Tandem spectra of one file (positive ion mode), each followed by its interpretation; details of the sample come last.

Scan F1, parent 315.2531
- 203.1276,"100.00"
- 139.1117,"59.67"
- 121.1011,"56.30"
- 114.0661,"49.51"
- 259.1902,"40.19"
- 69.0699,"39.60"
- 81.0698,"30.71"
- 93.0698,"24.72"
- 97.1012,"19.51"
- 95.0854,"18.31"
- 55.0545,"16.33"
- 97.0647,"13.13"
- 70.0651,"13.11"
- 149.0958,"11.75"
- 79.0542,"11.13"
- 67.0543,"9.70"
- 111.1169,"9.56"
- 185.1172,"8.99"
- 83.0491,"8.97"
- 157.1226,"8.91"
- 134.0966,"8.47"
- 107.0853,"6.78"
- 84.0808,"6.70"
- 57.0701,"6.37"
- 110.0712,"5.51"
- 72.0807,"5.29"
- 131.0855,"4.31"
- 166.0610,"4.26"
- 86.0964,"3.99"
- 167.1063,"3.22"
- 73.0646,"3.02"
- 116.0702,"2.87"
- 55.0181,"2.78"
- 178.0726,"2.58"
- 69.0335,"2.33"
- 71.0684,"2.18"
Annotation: Neutral formula C18H34O4 ([M+H]+); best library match Dibutyl sebacate, SMILES C(=O)(CCCCCCCCC(=O)OCCCC)OCCCC. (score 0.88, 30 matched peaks). RT 3.4 min.
Peak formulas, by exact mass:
  259.1902 = C14H27O4+ (*OC(=O)CCCCCCCCC(=O)OCCCC)
  203.1276 = C10H19O4+ (loss of C8H16)
  185.1172 = C10H17O3+ (loss of C8H18O)
  167.1063 = C10H15O2+ (loss of C8H20O2)
  157.1226 = C9H17O2+ (*CCCCC(=O)OCCCC)
  149.0958 = C10H13O+ (loss of C8H22O3)
  139.1117 = C9H15O+ (loss of C9H20O3)
  131.0855 = C10H11+ (loss of C8H24O4)
  121.1011 = C9H13+ (loss of C9H22O4)
  111.1169 = C8H15+
  107.0853 = C8H11+
  97.1012 = C7H13+
  97.0647 = C6H9O+
  95.0854 = C7H11+
  93.0698 = C7H9+
  83.0491 = C5H7O+
  81.0698 = C6H9+
  79.0542 = C6H7+
  73.0646 = C4H9O+ (*OCCCC)
  69.0699 = C5H9+
  69.0335 = C4H5O+
  67.0543 = C5H7+
  57.0701 = C4H9+ (*CCCC)
  55.0545 = C4H7+
  55.0181 = C3H3O+

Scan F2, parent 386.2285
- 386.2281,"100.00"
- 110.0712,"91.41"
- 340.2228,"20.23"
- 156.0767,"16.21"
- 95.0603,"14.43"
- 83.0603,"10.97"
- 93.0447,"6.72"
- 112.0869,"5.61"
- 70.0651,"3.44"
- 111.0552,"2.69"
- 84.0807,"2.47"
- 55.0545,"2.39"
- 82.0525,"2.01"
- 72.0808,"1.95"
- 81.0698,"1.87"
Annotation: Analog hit: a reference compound | CCCCCC(C)NC(Cc1cnc[nH]1)C(=O)O | [M+H]+ | delta +132.0423 | +C5H8O4. Formula C18H31N3O6, [M+H]+. The scaffold is a hypothesis. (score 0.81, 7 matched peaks). RT 3.4 min.
Peak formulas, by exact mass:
  386.2281 = C18H32N3O6+ (precursor)
  340.2228 = C17H30N3O4+ (loss of CH2O2)
  156.0767 = C6H10N3O2+
  112.0869 = C5H10N3+
  110.0712 = C5H8N3+
  95.0603 = C5H7N2+
  93.0447 = C5H5N2+
  83.0603 = C4H7N2+

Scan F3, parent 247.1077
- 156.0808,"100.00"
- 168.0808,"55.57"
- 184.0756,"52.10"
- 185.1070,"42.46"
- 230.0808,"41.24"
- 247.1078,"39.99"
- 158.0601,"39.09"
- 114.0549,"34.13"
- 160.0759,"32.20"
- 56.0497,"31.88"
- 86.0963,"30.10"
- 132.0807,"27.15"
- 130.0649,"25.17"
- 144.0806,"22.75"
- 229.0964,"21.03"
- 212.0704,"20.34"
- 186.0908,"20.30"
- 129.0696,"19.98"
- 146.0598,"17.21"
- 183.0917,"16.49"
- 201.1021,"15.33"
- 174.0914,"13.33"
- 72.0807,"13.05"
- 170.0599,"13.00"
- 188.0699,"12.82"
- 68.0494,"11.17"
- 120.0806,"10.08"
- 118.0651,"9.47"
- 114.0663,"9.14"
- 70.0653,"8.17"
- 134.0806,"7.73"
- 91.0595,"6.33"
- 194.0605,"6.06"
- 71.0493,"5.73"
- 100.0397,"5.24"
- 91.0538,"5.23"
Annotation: Formula C13H14N2O3 ([M+H]+), rings plus double bonds: 8. No structure assigned. RT 3.4 min.
Peak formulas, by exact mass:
  247.1078 = C13H15N2O3+ (precursor)
  230.0808 = C13H12NO3+ (loss of NH3)
  229.0964 = C13H13N2O2+ (loss of H2O)
  212.0704 = C13H10NO2+ (loss of H2O + NH3)
  201.1021 = C12H13N2O+ (loss of CH2O2)
  194.0605 = C13H8NO+ (loss of 2 H2O + NH3)
  188.0699 = C11H10NO2+ (loss of C2H5NO)
  186.0908 = C12H12NO+ (loss of CH3NO2)
  185.1070 = C12H13N2+ (loss of CH2O3)
  184.0756 = C12H10NO+ (loss of CH5NO2)
  183.0917 = C12H11N2+ (loss of CH2O2 + H2O)
  174.0914 = C11H12NO+ (loss of C2H3NO2)
  170.0599 = C11H8NO+ (loss of C2H7NO2)
  168.0808 = C12H10N+ (loss of CH5NO3)
  160.0759 = C10H10NO+ (loss of C3H5NO2)
  158.0601 = C10H8NO+ (loss of C3H7NO2)
  156.0808 = C11H10N+ (loss of C2H5NO3)
  146.0598 = C9H8NO+ (loss of C4H7NO2)
  144.0806 = C10H10N+ (loss of C3H5NO3)
  132.0807 = C9H10N+ (loss of C4H5NO3)
  130.0649 = C9H8N+ (loss of C4H7NO3)
  129.0696 = C10H9+ (loss of C3H6N2O3)
  120.0806 = C8H10N+ (loss of C5H5NO3)
  118.0651 = C8H8N+ (loss of C5H7NO3)
  114.0549 = C5H8NO2+ (loss of C8H7NO)
  100.0397 = C4H6NO2+ (loss of C9H9NO)
  91.0538 = C7H7+ (loss of C6H8N2O3)
  72.0807 = C4H10N+ (loss of C9H5NO3)
  71.0493 = C4H7O+ (loss of C9H8N2O2)
  70.0653 = C4H8N+ (loss of C9H7NO3)
  68.0494 = C4H6N+ (loss of C9H9NO3)
  56.0497 = C3H6N+ (loss of C10H9NO3)

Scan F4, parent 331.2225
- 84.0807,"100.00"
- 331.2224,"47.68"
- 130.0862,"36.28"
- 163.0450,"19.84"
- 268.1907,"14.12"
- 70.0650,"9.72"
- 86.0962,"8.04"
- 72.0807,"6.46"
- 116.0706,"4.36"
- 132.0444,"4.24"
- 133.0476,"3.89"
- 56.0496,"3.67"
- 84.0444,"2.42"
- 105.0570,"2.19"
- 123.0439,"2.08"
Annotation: C16H31N2O5+; most likely C16H30N2O5 as [M+H]+. No structure assigned. Likely class: Carboxylic acids and derivatives. RT 3.4 min.
Possible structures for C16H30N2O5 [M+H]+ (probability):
  NC(CCCCNC(=O)CCCCCCCCC(=O)O)C(=O)O (in silico), p=0.12
  NCCCCC(NC(=O)CCCCCCCCC(=O)O)C(=O)O (in silico), p=0.07
  other, p=0.81
Peak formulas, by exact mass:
  331.2224 = C16H31N2O5+ (precursor)
  268.1907 = C15H26NO3+ (loss of CH5NO2)
  132.0444 = C8H6NO+ (loss of C8H25NO4)
  130.0862 = C6H12NO2+
  116.0706 = C5H10NO2+
  86.0962 = C5H12N+
  84.0807 = C5H10N+
  72.0807 = C4H10N+
  70.0650 = C4H8N+

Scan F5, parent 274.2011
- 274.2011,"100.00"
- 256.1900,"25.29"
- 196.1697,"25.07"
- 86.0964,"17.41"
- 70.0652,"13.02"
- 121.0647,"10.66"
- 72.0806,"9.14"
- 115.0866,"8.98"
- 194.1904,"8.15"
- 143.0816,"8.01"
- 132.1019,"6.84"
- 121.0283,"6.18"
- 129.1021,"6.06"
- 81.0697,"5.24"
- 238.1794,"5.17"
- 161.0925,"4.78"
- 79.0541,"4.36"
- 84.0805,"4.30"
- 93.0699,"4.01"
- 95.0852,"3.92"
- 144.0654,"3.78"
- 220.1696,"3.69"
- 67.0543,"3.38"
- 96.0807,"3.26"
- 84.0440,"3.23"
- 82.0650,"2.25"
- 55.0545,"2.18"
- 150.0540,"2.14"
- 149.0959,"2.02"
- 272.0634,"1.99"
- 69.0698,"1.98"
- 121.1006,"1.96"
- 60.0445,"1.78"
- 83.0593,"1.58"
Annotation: C14H28NO4+; most likely C14H27NO4 as [M+H]+. No structure assigned. RT 3.2 min.
Peak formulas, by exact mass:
  274.2011 = C14H28NO4+ (precursor)
  256.1900 = C14H26NO3+ (loss of H2O)
  238.1794 = C14H24NO2+ (loss of 2 H2O)
  220.1696 = C14H22NO+ (loss of 3 H2O)
  196.1697 = C12H22NO+ (loss of C2H6O3)
  194.1904 = C13H24N+ (loss of CH4O4)
  149.0959 = C10H13O+ (loss of C4H15NO3)
  144.0654 = C6H10NO3+ (loss of C8H18O)
  132.1019 = C6H14NO2+ (loss of C8H14O2)
  121.1006 = C9H13+ (loss of C5H15NO4)
  121.0647 = C8H9O+ (loss of C6H19NO3)
  121.0283 = C7H5O2+ (loss of C7H23NO2)
  96.0807 = C6H10N+ (loss of C8H18O4)
  95.0852 = C7H11+ (loss of C7H17NO4)
  93.0699 = C7H9+ (loss of C7H19NO4)
  86.0964 = C5H12N+ (loss of C9H16O4)
  84.0805 = C5H10N+ (loss of C9H18O4)
  84.0440 = C4H6NO+ (loss of C10H22O3)
  82.0650 = C5H8N+ (loss of C9H20O4)
  81.0697 = C6H9+ (loss of C8H19NO4)
  79.0541 = C6H7+ (loss of C8H21NO4)
  72.0806 = C4H10N+
  70.0652 = C4H8N+
  69.0698 = C5H9+
  67.0543 = C5H7+
  60.0445 = C2H6NO+
  55.0545 = C4H7+

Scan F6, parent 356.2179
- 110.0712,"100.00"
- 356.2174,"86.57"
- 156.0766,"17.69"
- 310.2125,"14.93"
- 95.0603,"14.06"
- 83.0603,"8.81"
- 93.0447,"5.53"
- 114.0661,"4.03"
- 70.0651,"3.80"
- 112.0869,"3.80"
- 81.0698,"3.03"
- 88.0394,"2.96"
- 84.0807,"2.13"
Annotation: C17H30N3O5+; most likely C17H29N3O5 as [M+H]+. No structure assigned. Likely class: Carboxylic acids and derivatives. RT 3.4 min.
Peak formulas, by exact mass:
  356.2174 = C17H30N3O5+ (precursor)
  310.2125 = C16H28N3O3+ (loss of CH2O2)
  156.0766 = C6H10N3O2+
  114.0661 = C4H8N3O+
  110.0712 = C5H8N3+
  95.0603 = C5H7N2+
  93.0447 = C5H5N2+
  83.0603 = C4H7N2+

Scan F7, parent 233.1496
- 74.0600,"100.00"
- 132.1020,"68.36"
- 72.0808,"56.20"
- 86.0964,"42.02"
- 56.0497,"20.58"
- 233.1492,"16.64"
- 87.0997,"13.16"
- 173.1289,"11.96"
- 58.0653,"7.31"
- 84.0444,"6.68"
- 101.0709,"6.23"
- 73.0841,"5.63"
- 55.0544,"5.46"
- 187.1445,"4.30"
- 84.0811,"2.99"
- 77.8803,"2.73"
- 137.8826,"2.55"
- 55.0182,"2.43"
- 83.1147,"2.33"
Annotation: C10H21N2O4+; most likely C10H20N2O4 as [M+H]+. No structure assigned. RT 3.2 min.
Possible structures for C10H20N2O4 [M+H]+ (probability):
  COC(=O)C(NC(=O)C(N)C(C)O)C(C)C (in silico), p=0.23
  other, p=0.77
Peak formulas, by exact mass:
  233.1492 = C10H21N2O4+ (precursor)
  187.1445 = C9H19N2O2+ (loss of CH2O2)
  173.1289 = C8H17N2O2+ (loss of C2H4O2)
  132.1020 = C6H14NO2+ (loss of C4H7NO2)
  101.0709 = C4H9N2O+ (loss of C6H12O3)
  86.0964 = C5H12N+ (loss of C5H9NO4)
  84.0444 = C4H6NO+ (loss of C6H15NO3)
  74.0600 = C3H8NO+ (loss of C7H13NO3)
  72.0808 = C4H10N+ (loss of C6H11NO4)
  58.0653 = C3H8N+ (loss of C7H13NO4)
  56.0497 = C3H6N+ (loss of C7H15NO4)
  55.0544 = C4H7+ (loss of C6H14N2O4)

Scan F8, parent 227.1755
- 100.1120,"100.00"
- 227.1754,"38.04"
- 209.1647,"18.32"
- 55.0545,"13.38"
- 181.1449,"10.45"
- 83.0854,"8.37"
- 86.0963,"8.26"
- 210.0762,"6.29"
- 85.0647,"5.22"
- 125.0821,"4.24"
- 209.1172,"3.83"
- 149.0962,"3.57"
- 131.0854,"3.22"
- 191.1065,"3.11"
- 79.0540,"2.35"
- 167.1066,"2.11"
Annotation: Composition C12H23N2O2+; not identified further. RT 3.4 min.
Peak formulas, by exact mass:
  227.1754 = C12H23N2O2+ (precursor)
  209.1647 = C12H21N2O+ (loss of H2O)
  100.1120 = C6H14N+ (loss of C6H9NO2)
  86.0963 = C5H12N+ (loss of C7H11NO2)
  85.0647 = C5H9O+ (loss of C7H14N2O)
  83.0854 = C6H11+ (loss of C6H12N2O2)
  55.0545 = C4H7+ (loss of C8H16N2O2)

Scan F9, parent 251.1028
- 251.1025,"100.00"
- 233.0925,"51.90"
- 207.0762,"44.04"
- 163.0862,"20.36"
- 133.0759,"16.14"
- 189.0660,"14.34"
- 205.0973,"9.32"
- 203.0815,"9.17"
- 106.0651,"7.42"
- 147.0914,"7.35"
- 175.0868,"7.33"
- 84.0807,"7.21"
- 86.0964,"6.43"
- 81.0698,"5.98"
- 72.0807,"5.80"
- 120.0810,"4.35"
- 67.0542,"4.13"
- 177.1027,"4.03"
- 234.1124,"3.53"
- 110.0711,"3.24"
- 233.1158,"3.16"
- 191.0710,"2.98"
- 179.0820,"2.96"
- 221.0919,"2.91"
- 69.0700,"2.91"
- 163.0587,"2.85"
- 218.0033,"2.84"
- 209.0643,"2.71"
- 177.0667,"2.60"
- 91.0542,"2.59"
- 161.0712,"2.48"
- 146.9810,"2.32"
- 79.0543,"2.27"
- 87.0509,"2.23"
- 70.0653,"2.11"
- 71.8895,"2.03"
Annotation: Composition C12H15N2O4+; not identified further. RT 3.4 min.
Peak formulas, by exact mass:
  251.1025 = C12H15N2O4+ (precursor)
  233.0925 = C12H13N2O3+ (loss of H2O)
  221.0919 = C11H13N2O3+ (loss of CH2O)
  207.0762 = C10H11N2O3+ (loss of C2H4O)
  205.0973 = C11H13N2O2+ (loss of CH2O2)
  203.0815 = C11H11N2O2+ (loss of CH4O2)
  189.0660 = C10H9N2O2+ (loss of C2H6O2)
  179.0820 = C9H11N2O2+ (loss of C3H4O2)
  177.1027 = C10H13N2O+ (loss of C2H2O3)
  177.0667 = C9H9N2O2+ (loss of C3H6O2)
  175.0868 = C10H11N2O+ (loss of C2H4O3)
  163.0862 = C9H11N2O+ (loss of C3H4O3)
  161.0712 = C9H9N2O+ (loss of C3H6O3)
  147.0914 = C9H11N2+ (loss of C3H4O4)
  133.0759 = C8H9N2+ (loss of C4H6O4)
  120.0810 = C8H10N+ (loss of C4H5NO4)
  106.0651 = C7H8N+ (loss of C5H7NO4)
  91.0542 = C7H7+ (loss of C5H8N2O4)
  84.0807 = C5H10N+ (loss of C7H5NO4)
  81.0698 = C6H9+ (loss of C6H6N2O4)
  79.0543 = C6H7+ (loss of C6H8N2O4)
  72.0807 = C4H10N+ (loss of C8H5NO4)
  70.0653 = C4H8N+ (loss of C8H7NO4)
  69.0700 = C5H9+ (loss of C7H6N2O4)
  67.0542 = C5H7+ (loss of C7H8N2O4)

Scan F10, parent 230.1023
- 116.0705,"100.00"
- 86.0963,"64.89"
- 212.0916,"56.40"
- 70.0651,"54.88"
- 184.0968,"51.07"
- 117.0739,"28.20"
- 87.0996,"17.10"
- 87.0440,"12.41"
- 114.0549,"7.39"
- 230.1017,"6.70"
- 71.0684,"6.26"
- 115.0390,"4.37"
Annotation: C10H16NO5+; most likely C10H15NO5 as [M+H]+. No structure assigned. RT 3.3 min.
Possible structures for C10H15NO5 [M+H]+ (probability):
  1-(4-carboxybutanoyl)pyrrolidine-2-carboxylic acid, O=C(O)CCCC(=O)N1CCCC1C(=O)O, p=0.16
  CC(CC(=O)O)C(=O)N1CCCC1C(=O)O, p=0.16
  1-[(3R)-3-carboxybutanoyl]pyrrolidine-2-carboxylic acid, CC(CC(=O)N1CCCC1C(=O)O)C(=O)O, p=0.16
  other, p=0.52
Peak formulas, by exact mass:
  230.1017 = C10H16NO5+ (precursor)
  212.0916 = C10H14NO4+ (loss of H2O)
  184.0968 = C9H14NO3+ (loss of CH2O2)
  116.0705 = C5H10NO2+ (loss of C5H6O3)
  115.0390 = C5H7O3+ (loss of C5H9NO2)
  114.0549 = C5H8NO2+ (loss of C5H8O3)
  87.0440 = C4H7O2+ (loss of C6H9NO3)
  86.0963 = C5H12N+ (loss of C5H4O5)
  70.0651 = C4H8N+ (loss of C6H8O5)

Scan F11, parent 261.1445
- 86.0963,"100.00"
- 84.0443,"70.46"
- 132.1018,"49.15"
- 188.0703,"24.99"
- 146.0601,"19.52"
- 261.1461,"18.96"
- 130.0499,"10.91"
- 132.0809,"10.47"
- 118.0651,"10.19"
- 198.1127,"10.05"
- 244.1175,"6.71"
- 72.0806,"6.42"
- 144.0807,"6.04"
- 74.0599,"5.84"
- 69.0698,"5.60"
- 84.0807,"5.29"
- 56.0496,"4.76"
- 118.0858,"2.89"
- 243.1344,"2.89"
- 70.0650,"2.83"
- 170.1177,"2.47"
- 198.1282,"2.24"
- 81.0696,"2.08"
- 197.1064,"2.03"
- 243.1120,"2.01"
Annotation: Level 3: C11H20N2O5 | [M+H]+ | gamma-Glutamylleucine or isomer | C(CC(N)C(=O)O)C(O)=NC(CC(C)C)C(=O)O. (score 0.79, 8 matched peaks). RT 3.3 min.
Peak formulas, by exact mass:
  261.1461 = C11H21N2O5+ (precursor)
  244.1175 = C11H18NO5+ (loss of NH3)
  243.1344 = C11H19N2O4+ (loss of H2O)
  198.1127 = C10H16NO3+ (loss of CH5NO2)
  170.1177 = C9H16NO2+ (loss of C2H5NO3)
  132.1018 = C6H14NO2+ (loss of C5H7NO3)
  130.0499 = C5H8NO3+ (loss of C6H13NO2)
  86.0963 = C5H12N+ (loss of C6H9NO5)
  84.0443 = C4H6NO+ (loss of C7H15NO4)
  56.0496 = C3H6N+

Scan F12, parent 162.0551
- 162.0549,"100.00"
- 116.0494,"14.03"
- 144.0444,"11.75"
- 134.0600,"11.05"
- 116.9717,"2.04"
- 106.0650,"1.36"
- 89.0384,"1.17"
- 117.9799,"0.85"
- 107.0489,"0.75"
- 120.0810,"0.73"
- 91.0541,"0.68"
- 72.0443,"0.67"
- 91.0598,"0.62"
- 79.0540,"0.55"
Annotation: C9H8NO2+; most likely C9H7NO2 as [M+H]+. No structure assigned. RT 3.4 min.
Possible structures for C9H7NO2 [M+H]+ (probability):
  Quinoline-4,8-diol, Oc1ccnc2c(O)cccc12, p=0.06
  quinoline-2,6-diol, Oc1ccc2nc(O)ccc2c1, p=0.05
  1,5-isoquinolinediol, O=c1[nH]ccc2c(O)cccc12, p=0.04
  4,6-Dihydroxyquinoline, O=c1cc[nH]c2ccc(O)cc12, p=0.04
  other, p=0.81
Peak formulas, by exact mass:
  162.0549 = C9H8NO2+ (precursor)
  144.0444 = C9H6NO+ (loss of H2O)
  134.0600 = C8H8NO+ (loss of CO)
  116.0494 = C8H6N+ (loss of CH2O2)
  107.0489 = C7H7O+ (loss of C2HNO)
  106.0650 = C7H8N+ (loss of C2O2)
  91.0541 = C7H7+ (loss of C2HNO2)
  89.0384 = C7H5+ (loss of C2H3NO2)

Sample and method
Organism or sample type: Mus musculus
Acquired on: Q Exactive
Preparation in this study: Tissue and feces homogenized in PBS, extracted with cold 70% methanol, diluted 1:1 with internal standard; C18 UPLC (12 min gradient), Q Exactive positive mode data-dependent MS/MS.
Genotype: heterozygous Baat knockout
Extract: 70% methanol
Material: feces
Title: BAAT knockout mouse metabolome
Repository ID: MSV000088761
